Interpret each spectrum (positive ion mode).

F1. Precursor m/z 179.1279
mz:179.1263 i:5 ann:precursor / mz:162.0551 i:4 / mz:119.0492 i:10 / mz:103.0755 i:16 ann:C5H11O2+ (loss of C3H8O2) / mz:91.0541 i:4 / mz:73.0288 i:13 ann:C3H5O2+ / mz:59.0497 i:100 ann:C3H7O+ / mz:58.0657 i:2
-> Ion C8H19O4+, likely [M+H]+ of C8H18O4; structure open. Likely class: Organooxygen compounds. Retention 66 s.
Candidates for C8H18O4 [M+H]+, with the chance of each: 2-(2-(2-ethoxyethoxy)ethoxy)ethanol, COCCOCCOCCOC: 0.30; 1-[2-(2-hydroxypropoxy)ethoxy]propan-2-ol, CC(O)COCCOCC(C)O: 0.04; other: 0.66

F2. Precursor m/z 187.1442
mz:187.1443 i:9 ann:precursor / mz:181.9508 i:21 / mz:163.9406 i:37 / mz:146.9616 i:19 / mz:135.9456 i:12 / mz:131.1180 i:29 ann:C6H15N2O+ (loss of C3H4O) / mz:128.9509 i:20 / mz:123.9456 i:21 / mz:117.1024 i:20 ann:C5H13N2O+ (loss of C4H6O) / mz:114.0915 i:100 ann:C6H12NO+ (loss of C3H7NO) / mz:113.1074 i:47 ann:C6H13N2+ (loss of C3H6O2) / mz:105.9349 i:18 / mz:100.0758 i:81 ann:C5H10NO+ (loss of C4H9NO) / mz:99.0918 i:26 ann:C5H11N2+ (loss of C4H8O2) / mz:90.9478 i:15 / mz:88.0217 i:11 / mz:84.9600 i:10 / mz:55.9349 i:40
-> Ion C9H19N2O2+, likely [M+H]+ of C9H18N2O2; structure open. Likely class: Carboxylic acids and derivatives. Retention 67 s.
Candidates for C9H18N2O2 [M+H]+, with the chance of each: 2-methyl-N-[2-(propanoylamino)ethyl]propanamide, CCC(=O)NCCNC(=O)C(C)C: 0.10; N-[2-(propanoylamino)ethyl]butanamide, CCCC(=O)NCCNC(=O)CC: 0.04; other: 0.86

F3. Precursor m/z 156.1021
mz:156.1021 i:21 ann:precursor / mz:144.9663 i:6 / mz:139.0755 i:16 ann:C8H11O2+ (loss of NH3) / mz:138.0917 i:6 ann:C8H12NO+ (loss of H2O) / mz:133.9498 i:6 / mz:131.9741 i:8 / mz:126.9556 i:10 / mz:115.9641 i:5 / mz:114.0915 i:9 ann:C6H12NO+ (loss of C2H2O) / mz:113.9639 i:12 / mz:111.0805 i:11 ann:C7H11O+ (loss of CH3NO) / mz:109.0649 i:5 ann:C7H9O+ (loss of CH5NO) / mz:97.0649 i:100 ann:C6H9O+ (loss of C2H5NO) / mz:93.0700 i:6 ann:C7H9+ (loss of CH5NO2) / mz:81.0700 i:5 ann:C6H9+ (loss of C2H5NO2) / mz:74.9312 i:42 / mz:72.9373 i:7 / mz:53.9396 i:8
-> Ion formula C8H14NO2+; adduct and structure open. Retention 68 s.

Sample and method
Source given for the study: environmental samples
Acquired on: Q Exactive
Preparation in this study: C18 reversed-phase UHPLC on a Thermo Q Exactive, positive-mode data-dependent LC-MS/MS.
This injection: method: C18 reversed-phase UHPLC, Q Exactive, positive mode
Data set: EMP 500 Metabolomics
